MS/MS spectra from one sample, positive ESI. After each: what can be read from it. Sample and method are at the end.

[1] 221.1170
strong (>30%): 119.0859 [C9H11+] 133.1012 [C10H13+] 161.0959 [C11H13O+] 161.1326 175.1113 [C12H15O+] 203.1064 [C13H15O2+] 221.1170 [C13H17O3+ precursor]
medium (5-30%): 55.0551 [C4H7+] 67.0551 [C5H7+] 69.0708 [C5H9+] 71.0499 [C4H7O+] 79.0548 [C6H7+] 81.0705 [C6H9+] 91.0547 [C7H7+] 93.0704 [C7H9+] 95.0862 [C7H11+] 97.0653 [C6H9O+] 105.0702 [C8H9+] 107.0497 [C7H7O+] 107.0859 [C8H11+] 109.0652 [C7H9O+] 109.1012 [C8H13+] 121.1013 [C9H13+] 123.0806 [C8H11O+] 131.0859 [C10H11+] 137.0965 [C9H13O+] 143.0856 [C11H11+] 147.0806 [C10H11O+] 147.1172 [C11H15+] 157.1014 [C12H13+] 175.1483 179.1062 [C11H15O2+] 185.0969 [C13H13O+] 185.1326 193.1591 203.1426
Call: Ion formula C13H17O3+; adduct and structure open. Estimated probability 1.00. Elutes at 3.4 min.
Chance of each structure: CC12CCC(=O)C(CCC(=O)O)C1CCC2=O as [M+H-H2O]+: 7%; CC(=O)C=CC12OC1(C)C=CC(=O)C2(C)C as [M+H]+: 5%; not listed: 88%

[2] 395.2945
strong (>30%): 81.0705 [C6H9+] 377.2837 [C27H37O+] 395.2939 [C27H39O2+ precursor]
medium (5-30%): 67.0550 [C5H7+] 69.0707 [C5H9+] 85.0656 [C5H9O+] 86.0968 95.0499 [C6H7O+] 95.0861 [C7H11+] 105.0706 [C8H9+] 107.0861 [C8H11+] 109.1015 [C8H13+] 119.0857 [C9H11+] 131.0854 [C10H11+] 143.0854 [C11H11+] 145.1017 [C11H13+] 157.1013 [C12H13+] 159.1167 [C12H15+] 169.1005 171.1168 [C13H15+] 183.1162 195.1172 [C15H15+] 197.1331 [C15H17+] 199.1488 [C15H19+] 209.1319 223.1475 225.1624 237.1635 [C18H21+] 249.1631 251.1801 [C19H23+] 267.1754 [C19H23O+] 269.1913 [C19H25O+] 279.2122 [C21H27+] 281.2274 [C21H29+] 295.2090 359.2747 [C27H35+]
Call: Formula only (level 4): ion C27H39O2+; adduct uncertain. Elutes at 3.4 min.

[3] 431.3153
strong (>30%): 109.1016 [C8H13+] 377.2831 395.2951 [C27H39O2+] 413.3047 [C27H41O3+] 431.3156 [C27H43O4+ precursor]
medium (5-30%): 67.0550 [C5H7+] 69.0706 [C5H9+] 81.0704 [C6H9+] 93.0704 [C7H9+] 95.0860 [C7H11+] 105.0705 [C8H9+] 107.0858 [C8H11+] 119.0859 [C9H11+] 121.1015 [C9H13+] 133.1009 [C10H13+] 143.0856 [C11H11+] 145.1012 [C11H13+] 147.1170 [C11H15+] 157.1013 [C12H13+] 159.1171 [C12H15+] 169.1012 [C13H13+] 171.1173 [C13H15+] 195.1171 [C15H15+] 197.1328 [C15H17+] 199.1487 [C15H19+] 209.1328 [C16H17+] 211.1485 [C16H19+] 223.1479 [C17H19+] 251.1781 253.1955 [C19H25+] 263.1792 269.1899 [C19H25O+] 279.2115 297.2215 [C21H29O+] 396.2977 414.3092
Call: Ion formula C27H43O4+; adduct and structure open. Likely class: Steroids and steroid derivatives. Estimated probability 1.00. Elutes at 3.4 min.

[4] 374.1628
strong (>30%): 241.1223 [C16H17O2+] 259.1334 [C16H19O3+] 321.1149 339.1264 [C17H23O5S+]
medium (5-30%): 93.0710 [C7H9+] 127.0751 [C7H11O2+] 149.0599 [C9H9O2+] 199.1122 [C14H15O+] 213.1271 [C15H17O+] 223.1110 253.0528 260.1367 277.1428 357.1337 374.1597 [C17H28NO6S+ precursor]
weak (<5%): 67.0839 70.0658 95.0857 [C7H11+] 107.0499 [C7H7O+] 131.0858 [C10H11+]
Call: C17H28NO6S+; most likely C17H24O6S as [M+NH4]+. No structure assigned. Estimated probability 0.96. Elutes at 3.4 min.

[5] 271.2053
strong (>30%): 253.1953 [C19H25+] 271.2055 [C19H27O+ precursor]
medium (5-30%): 81.0705 [C6H9+] 91.0550 [C7H7+] 93.0703 [C7H9+] 95.0861 [C7H11+] 105.0703 [C8H9+] 107.0860 [C8H11+] 109.1013 [C8H13+] 119.0855 [C9H11+] 121.1016 [C9H13+] 131.0857 [C10H11+] 135.1169 [C10H15+] 143.0853 [C11H11+] 145.1012 [C11H13+] 147.1167 [C11H15+] 149.1323 [C11H17+] 157.1014 [C12H13+] 159.1167 [C12H15+] 161.1325 [C12H17+] 169.1011 [C13H13+] 171.1167 [C13H15+] 173.1323 [C13H17+] 183.0806 183.1172 [C14H15+] 197.1332 [C15H17+] 211.1480 [C16H19+] 213.1637 [C16H21+] 225.1636 [C17H21+]
weak (<5%): 69.0706 [C5H9+] 123.0811 [C8H11O+] 133.1005 [C10H13+] 175.1113 [C12H15O+] 185.1325 [C14H17+] 187.1478 [C14H19+] 215.1436 [C15H19O+]
Call: Ion formula C19H27O+; adduct and structure open. Likely class: Steroids and steroid derivatives. Estimated probability 1.00. Elutes at 3.5 min.

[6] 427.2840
strong (>30%): 409.2739 [C27H37O3+] 427.2835 [C27H39O4+ precursor]
medium (5-30%): 81.0704 [C6H9+] 93.0704 [C7H9+] 95.0863 [C7H11+] 101.0600 [C5H9O2+] 105.0699 [C8H9+] 107.0858 [C8H11+] 109.1015 [C8H13+] 113.0964 [C7H13O+] 119.0858 [C9H11+] 129.0907 [C7H13O2+] 131.0859 [C10H11+] 143.0854 [C11H11+] 145.1009 [C11H13+] 147.1172 [C11H15+] 155.0853 [C12H11+] 157.1016 [C12H13+] 159.1168 [C12H15+] 169.1005 171.1167 [C13H15+] 183.1164 [C14H15+] 185.1318 195.1168 [C15H15+] 197.1320 [C15H17+] 209.1329 [C16H17+] 211.1475 223.1479 [C17H19+] 250.1700 251.1796 [C19H23+] 269.1900 [C19H25O+] 317.2107 363.2689 [C26H35O+] 381.2789 [C26H37O2+] 391.2634 [C27H35O2+] 410.2753
Call: Ion formula C27H39O4+; adduct and structure open. Likely class: Steroids and steroid derivatives. Estimated probability 1.00. Elutes at 3.5 min.

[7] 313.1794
strong (>30%): 189.1273 [C13H17O+] 249.1638 [C19H21+] 267.1741 [C19H23O+] 295.1693 [C20H23O2+] 313.1805 [C20H25O3+ precursor]
medium (5-30%): 81.0706 [C6H9+] 85.0654 [C5H9O+] 93.0706 [C7H9+] 95.0496 [C6H7O+] 95.0861 [C7H11+] 107.0860 [C8H11+] 111.0447 [C6H7O2+] 113.0601 [C6H9O2+] 125.0599 [C7H9O2+] 143.0856 [C11H11+] 145.1013 [C11H13+] 155.0854 [C12H11+] 157.1018 [C12H13+] 171.1169 [C13H15+] 172.1250 173.0965 [C12H13O+] 175.1124 [C12H15O+] 183.1171 [C14H15+] 195.1169 [C15H15+] 203.1437 [C14H19O+] 207.1168 [C16H15+] 209.1329 [C16H17+] 221.1325 [C17H17+] 225.1277 [C16H17O+] 234.1411 250.1686 251.1799 [C19H23+] 267.1402 268.1783 277.1586 [C20H21O+] 285.1846 [C19H25O2+]
Call: Ion formula C20H25O3+; adduct and structure open. Estimated probability 1.00. Elutes at 3.5 min.

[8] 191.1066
strong (>30%): 145.1013 [C11H13+] 163.1119 [C11H15O+] 173.0962 [C12H13O+] 191.1068 [C12H15O2+ precursor]
medium (5-30%): 67.0549 [C5H7+] 79.0549 [C6H7+] 81.0705 [C6H9+] 91.0547 [C7H7+] 93.0705 [C7H9+] 97.0652 [C6H9O+] 105.0700 [C8H9+] 107.0496 [C7H7O+] 107.0859 [C8H11+] 117.0704 [C9H9+] 119.0858 [C9H11+] 121.0650 [C8H9O+] 121.1016 [C9H13+] 131.0858 [C10H11+] 135.1169 [C10H15+] 147.1168 [C11H15+] 149.0961 [C10H13O+] 155.0855 [C12H11+] 164.1154
weak (<5%): 55.0186 [C3H3O+] 56.9656 69.0706 83.0499 109.0650 [C7H9O+] 111.0447 125.0598 [C7H9O2+] 129.0703 [C10H9+] 135.0803 [C9H11O+] 145.0649 [C10H9O+] 147.0804 173.1322 181.1232
Call: Ion formula C12H15O2+; adduct and structure open. Estimated probability 1.00. Elutes at 3.5 min.
Chance of each structure: CCC=Cc1oc(O)c2c1CCC=C2 as [M+H]+: 9%; O=C1CC2CCC(=O)C2CC=CCCO1 as [M+H-H2O]+: 5%; O=C(O)CCCCCCC1=CC=CC1=O as [M+H-H2O]+ (in silico): 4%; not listed: 82%

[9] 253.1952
strong (>30%): 253.1951 [C19H25+ precursor]
medium (5-30%): 93.0703 [C7H9+] 95.0859 [C7H11+] 105.0700 [C8H9+] 107.0857 [C8H11+] 131.0856 [C10H11+] 133.1011 [C10H13+] 135.1169 [C10H15+] 145.1011 [C11H13+] 147.1170 [C11H15+] 155.0865 [C12H11+] 157.1016 [C12H13+] 159.1178 [C12H15+] 169.1006 [C13H13+] 171.1172 [C13H15+] 183.1171 [C14H15+] 197.1325 [C15H17+] 211.1478 [C16H19+]
weak (<5%): 55.0550 [C4H7+] 67.0549 [C5H7+] 69.0707 [C5H9+] 81.0709 [C6H9+] 91.0547 [C7H7+] 109.1017 [C8H13+] 119.0857 [C9H11+] 121.1016 [C9H13+] 143.0851 [C11H11+] 157.1657 185.1330 [C14H17+] 207.1377 225.1648 [C17H21+]
Call: Ion formula C19H25+; adduct and structure open. Estimated probability 1.00. Elutes at 3.5 min.

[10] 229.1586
strong (>30%): 171.1168 [C13H15+]
medium (5-30%): 70.0659 133.1011 [C10H13+] 147.1165 [C11H15+] 159.1169 [C12H15+] 169.1012 [C13H13+] 173.1327 [C13H17+] 211.1482 [C16H19+] 229.1590 [C16H21O+ precursor]
weak (<5%): 81.0705 95.0861 [C7H11+] 105.0703 107.0858 109.1016 119.0858 [C9H11+] 121.1018 131.0859 135.1172 143.0854 [C11H11+] 145.1016 156.0936 159.0810 172.1195 173.0960 [C12H13O+] 185.1328 187.1480
Call: Ion formula C16H21O+; adduct and structure open. May be an in-source fragment. Estimated probability 0.99. Elutes at 3.5 min.

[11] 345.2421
strong (>30%): 327.2317 [C22H31O2+] 345.2431 [C22H33O3+ precursor]
medium (5-30%): 81.0705 [C6H9+] 93.0704 [C7H9+] 95.0860 [C7H11+] 105.0701 [C8H9+] 107.0859 [C8H11+] 109.1021 [C8H13+] 119.0858 [C9H11+] 121.1014 [C9H13+] 131.0859 [C10H11+] 133.1012 [C10H13+] 135.1168 [C10H15+] 145.1012 [C11H13+] 147.1172 [C11H15+] 149.1328 [C11H17+] 157.1017 [C12H13+] 159.1169 [C12H15+] 161.1329 [C12H17+] 171.1164 [C13H15+] 173.1332 [C13H17+] 187.1489 [C14H19+] 189.1633 [C14H21+] 199.0765 199.1485 [C15H19+] 213.1626 253.1588 253.1948 [C19H25+] 271.2050 281.1539 281.2259 299.1638 299.2366 309.2216 [C22H29O+] 327.1608 328.2361
Call: Ion formula C22H33O3+; adduct and structure open. Estimated probability 1.00. Elutes at 3.6 min.
Chance of each structure: Dinorhyocholic acid, CC(C(=O)O)C1CCC2C3C(O)C(O)C4CC(O)CCC4(C)C3CCC12C as [M+H-2H2O]+: 17%; CC1C(=O)OC2CC3C4CCC5CC6OC6CC5(C)C4CCC3(C)C21 as [M+H]+: 9%; CC1C(=O)OC2CC3C4CCC5CC(O)C(O)CC5(C)C4CCC3(C)C21 as [M+H-H2O]+: 7%; CC(C(=O)O)C1CCC2C3CC(=O)C45CC4CCC5(C)C3CCC12C as [M+H]+: 4%; CC1C(=O)OC2CC3C4CCC5CC(=O)CCC5(C)C4CCC3(C)C21 as [M+H]+: 4%; not listed: 59%

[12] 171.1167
strong (>30%): 143.0856 [C11H11+] 148.9771 171.1169 [C13H15+ precursor]
medium (5-30%): 55.0551 [C4H7+] 56.9657 72.0453 78.0112 79.0550 [C6H7+] 83.0861 [C6H11+] 89.0715 95.0853 [C7H11+] 97.1017 100.1128 107.0861 [C8H11+] 125.9613 128.0627 [C10H8+•] 129.0699 [C10H9+] 130.9666 141.0697 [C11H9+] 153.0912 156.0937 [C12H12+•]
weak (<5%): 70.8814 87.9583
Call: Ion formula C13H15+; adduct and structure open. Estimated probability 0.95. Elutes at 3.6 min.

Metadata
Species: Rattus norvegicus
Acquired on: Q Exactive
Material: feces
Strain: Sprague Dawley
Time: time point 2
Extract: methanol-water methanol-water (1:1)
Latitude and longitude as deposited: 42.06 N, 87.67 W
Treatment: control diet
Method: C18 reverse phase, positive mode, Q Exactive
Project: ONR Primary - Stool and Plasma
